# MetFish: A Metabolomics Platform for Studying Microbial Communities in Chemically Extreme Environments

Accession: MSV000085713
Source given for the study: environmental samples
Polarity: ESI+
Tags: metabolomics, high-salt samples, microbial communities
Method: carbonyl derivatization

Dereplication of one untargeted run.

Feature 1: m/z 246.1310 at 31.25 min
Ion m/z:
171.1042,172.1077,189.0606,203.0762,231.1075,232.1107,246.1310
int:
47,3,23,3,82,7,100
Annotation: C15H20NS+; most likely C15H19NS as [M+H]+. No structure assigned.

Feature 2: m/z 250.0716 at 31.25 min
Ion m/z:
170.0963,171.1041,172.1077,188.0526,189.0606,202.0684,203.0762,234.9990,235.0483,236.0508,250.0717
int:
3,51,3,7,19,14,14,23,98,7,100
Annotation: Level 4: C13H15NS2 | [M+H]+.

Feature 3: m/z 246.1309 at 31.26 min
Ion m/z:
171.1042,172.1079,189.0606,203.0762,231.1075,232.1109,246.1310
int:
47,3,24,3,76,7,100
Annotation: C15H20NS+; most likely C15H19NS as [M+H]+. No structure assigned.

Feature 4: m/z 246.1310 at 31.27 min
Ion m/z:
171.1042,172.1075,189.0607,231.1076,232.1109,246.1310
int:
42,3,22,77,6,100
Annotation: C15H20NS+; most likely C15H19NS as [M+H]+. No structure assigned. Class: Naphthalenes.

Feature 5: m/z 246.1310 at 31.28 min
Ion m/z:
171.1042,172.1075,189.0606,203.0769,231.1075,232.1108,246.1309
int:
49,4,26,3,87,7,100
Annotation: C15H20NS+; most likely C15H19NS as [M+H]+. No structure assigned.

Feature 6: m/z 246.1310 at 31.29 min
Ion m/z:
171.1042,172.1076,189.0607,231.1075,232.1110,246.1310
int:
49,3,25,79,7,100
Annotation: C15H20NS+; most likely C15H19NS as [M+H]+. No structure assigned. Class: Naphthalenes.

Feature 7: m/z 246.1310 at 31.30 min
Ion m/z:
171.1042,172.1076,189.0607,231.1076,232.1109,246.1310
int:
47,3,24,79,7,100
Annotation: C15H20NS+; most likely C15H19NS as [M+H]+. No structure assigned. Class: Naphthalenes.

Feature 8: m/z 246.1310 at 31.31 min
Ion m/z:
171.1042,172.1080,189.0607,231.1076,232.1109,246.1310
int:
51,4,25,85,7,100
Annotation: C15H20NS+; most likely C15H19NS as [M+H]+. No structure assigned.

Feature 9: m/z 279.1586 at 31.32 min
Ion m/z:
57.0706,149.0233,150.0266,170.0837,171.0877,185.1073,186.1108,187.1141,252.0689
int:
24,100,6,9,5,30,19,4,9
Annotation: C16H23O4+; most likely C16H22O4 as [M+H]+. No structure assigned. Class: Benzene and substituted derivatives.
Chance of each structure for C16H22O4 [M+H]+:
  Dibutyl phthalate, CCCCOC(=O)c1ccccc1C(=O)OCCCC (0.25)
  Diisobutyl phthalate, CC(C)COC(=O)c1ccccc1C(=O)OCC(C)C (0.19)
  MEHP, CCCCC(CC)COC(=O)c1ccccc1C(=O)O (0.06)
  something else (0.50)

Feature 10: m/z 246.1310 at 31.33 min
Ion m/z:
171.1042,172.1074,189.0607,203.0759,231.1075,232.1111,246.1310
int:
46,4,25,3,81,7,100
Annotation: C15H20NS+; most likely C15H19NS as [M+H]+. No structure assigned. Class: Naphthalenes.

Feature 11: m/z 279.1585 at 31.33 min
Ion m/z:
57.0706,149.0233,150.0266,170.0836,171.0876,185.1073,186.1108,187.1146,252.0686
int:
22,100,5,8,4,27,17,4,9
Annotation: C16H23O4+; most likely C16H22O4 as [M+H]+. No structure assigned.
Chance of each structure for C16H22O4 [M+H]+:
  Dibutyl phthalate, CCCCOC(=O)c1ccccc1C(=O)OCCCC (0.25)
  Diisobutyl phthalate, CC(C)COC(=O)c1ccccc1C(=O)OCC(C)C (0.19)
  MEHP, CCCCC(CC)COC(=O)c1ccccc1C(=O)O (0.06)
  something else (0.50)

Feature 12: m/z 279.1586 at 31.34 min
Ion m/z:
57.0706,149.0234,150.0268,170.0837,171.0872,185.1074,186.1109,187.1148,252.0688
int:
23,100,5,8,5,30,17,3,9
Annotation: C16H23O4+; most likely C16H22O4 as [M+H]+. No structure assigned.
Chance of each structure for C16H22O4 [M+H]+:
  Dibutyl phthalate, CCCCOC(=O)c1ccccc1C(=O)OCCCC (0.25)
  Diisobutyl phthalate, CC(C)COC(=O)c1ccccc1C(=O)OCC(C)C (0.19)
  MEHP, CCCCC(CC)COC(=O)c1ccccc1C(=O)O (0.06)
  something else (0.50)

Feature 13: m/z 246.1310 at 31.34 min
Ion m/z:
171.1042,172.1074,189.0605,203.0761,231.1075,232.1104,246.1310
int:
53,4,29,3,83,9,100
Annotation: C15H20NS+; most likely C15H19NS as [M+H]+. No structure assigned.

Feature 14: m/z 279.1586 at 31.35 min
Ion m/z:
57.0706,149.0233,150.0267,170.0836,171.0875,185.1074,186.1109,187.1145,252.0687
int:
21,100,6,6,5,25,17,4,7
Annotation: C16H23O4+; most likely C16H22O4 as [M+H]+. No structure assigned.
Chance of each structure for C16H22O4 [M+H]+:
  Dibutyl phthalate, CCCCOC(=O)c1ccccc1C(=O)OCCCC (0.25)
  Diisobutyl phthalate, CC(C)COC(=O)c1ccccc1C(=O)OCC(C)C (0.19)
  MEHP, CCCCC(CC)COC(=O)c1ccccc1C(=O)O (0.06)
  something else (0.50)

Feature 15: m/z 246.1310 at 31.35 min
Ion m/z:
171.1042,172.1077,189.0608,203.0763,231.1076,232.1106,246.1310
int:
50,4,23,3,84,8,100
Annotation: C15H20NS+; most likely C15H19NS as [M+H]+. No structure assigned.

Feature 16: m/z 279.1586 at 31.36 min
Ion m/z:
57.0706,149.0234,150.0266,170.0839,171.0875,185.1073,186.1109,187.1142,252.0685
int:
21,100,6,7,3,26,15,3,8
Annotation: C16H23O4+; most likely C16H22O4 as [M+H]+. No structure assigned.
Chance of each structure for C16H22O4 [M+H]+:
  Dibutyl phthalate, CCCCOC(=O)c1ccccc1C(=O)OCCCC (0.25)
  Diisobutyl phthalate, CC(C)COC(=O)c1ccccc1C(=O)OCC(C)C (0.19)
  MEHP, CCCCC(CC)COC(=O)c1ccccc1C(=O)O (0.06)
  something else (0.50)

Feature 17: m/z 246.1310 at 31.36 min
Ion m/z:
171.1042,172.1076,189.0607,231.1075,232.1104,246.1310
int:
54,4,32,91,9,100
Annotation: C15H20NS+; most likely C15H19NS as [M+H]+. No structure assigned.

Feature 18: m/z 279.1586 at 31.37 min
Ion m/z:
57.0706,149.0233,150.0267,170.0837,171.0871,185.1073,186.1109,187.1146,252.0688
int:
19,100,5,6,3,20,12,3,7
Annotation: C16H23O4+; most likely C16H22O4 as [M+H]+. No structure assigned. Class: Benzene and substituted derivatives.
Chance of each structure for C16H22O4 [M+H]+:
  Dibutyl phthalate, CCCCOC(=O)c1ccccc1C(=O)OCCCC (0.25)
  Diisobutyl phthalate, CC(C)COC(=O)c1ccccc1C(=O)OCC(C)C (0.19)
  MEHP, CCCCC(CC)COC(=O)c1ccccc1C(=O)O (0.06)
  something else (0.50)

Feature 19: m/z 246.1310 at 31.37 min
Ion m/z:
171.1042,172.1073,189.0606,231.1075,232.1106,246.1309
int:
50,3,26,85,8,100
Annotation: C15H20NS+; most likely C15H19NS as [M+H]+. No structure assigned. Class: Naphthalenes.

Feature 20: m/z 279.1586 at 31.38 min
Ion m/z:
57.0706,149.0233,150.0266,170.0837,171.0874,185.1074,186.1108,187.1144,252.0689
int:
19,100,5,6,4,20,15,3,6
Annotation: C16H23O4+; most likely C16H22O4 as [M+H]+. No structure assigned. Class: Benzene and substituted derivatives.
Chance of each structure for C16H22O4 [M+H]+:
  Dibutyl phthalate, CCCCOC(=O)c1ccccc1C(=O)OCCCC (0.25)
  Diisobutyl phthalate, CC(C)COC(=O)c1ccccc1C(=O)OCC(C)C (0.19)
  MEHP, CCCCC(CC)COC(=O)c1ccccc1C(=O)O (0.06)
  something else (0.50)

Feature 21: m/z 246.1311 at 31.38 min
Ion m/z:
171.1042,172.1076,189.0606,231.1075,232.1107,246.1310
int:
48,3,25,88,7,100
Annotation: C15H20NS+; most likely C15H19NS as [M+H]+. No structure assigned.

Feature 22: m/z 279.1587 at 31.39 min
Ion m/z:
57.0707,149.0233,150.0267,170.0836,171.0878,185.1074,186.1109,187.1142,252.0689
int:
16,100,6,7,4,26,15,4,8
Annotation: C16H23O4+; most likely C16H22O4 as [M+H]+. No structure assigned. Class: Benzene and substituted derivatives.
Chance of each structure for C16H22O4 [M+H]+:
  Dibutyl phthalate, CCCCOC(=O)c1ccccc1C(=O)OCCCC (0.25)
  Diisobutyl phthalate, CC(C)COC(=O)c1ccccc1C(=O)OCC(C)C (0.19)
  MEHP, CCCCC(CC)COC(=O)c1ccccc1C(=O)O (0.06)
  something else (0.50)

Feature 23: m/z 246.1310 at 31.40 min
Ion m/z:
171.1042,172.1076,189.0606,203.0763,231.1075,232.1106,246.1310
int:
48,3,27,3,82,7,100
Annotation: C15H20NS+; most likely C15H19NS as [M+H]+. No structure assigned.

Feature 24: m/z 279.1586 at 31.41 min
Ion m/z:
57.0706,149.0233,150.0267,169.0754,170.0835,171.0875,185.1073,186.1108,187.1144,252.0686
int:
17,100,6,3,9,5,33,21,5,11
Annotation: C16H23O4+; most likely C16H22O4 as [M+H]+. No structure assigned. Class: Benzene and substituted derivatives.
Chance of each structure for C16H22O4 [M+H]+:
  Dibutyl phthalate, CCCCOC(=O)c1ccccc1C(=O)OCCCC (0.25)
  Diisobutyl phthalate, CC(C)COC(=O)c1ccccc1C(=O)OCC(C)C (0.19)
  MEHP, CCCCC(CC)COC(=O)c1ccccc1C(=O)O (0.06)
  something else (0.50)

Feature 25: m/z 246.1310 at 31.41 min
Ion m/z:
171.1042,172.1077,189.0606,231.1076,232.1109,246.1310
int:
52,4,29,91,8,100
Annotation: C15H20NS+; most likely C15H19NS as [M+H]+. No structure assigned. Class: Naphthalenes.
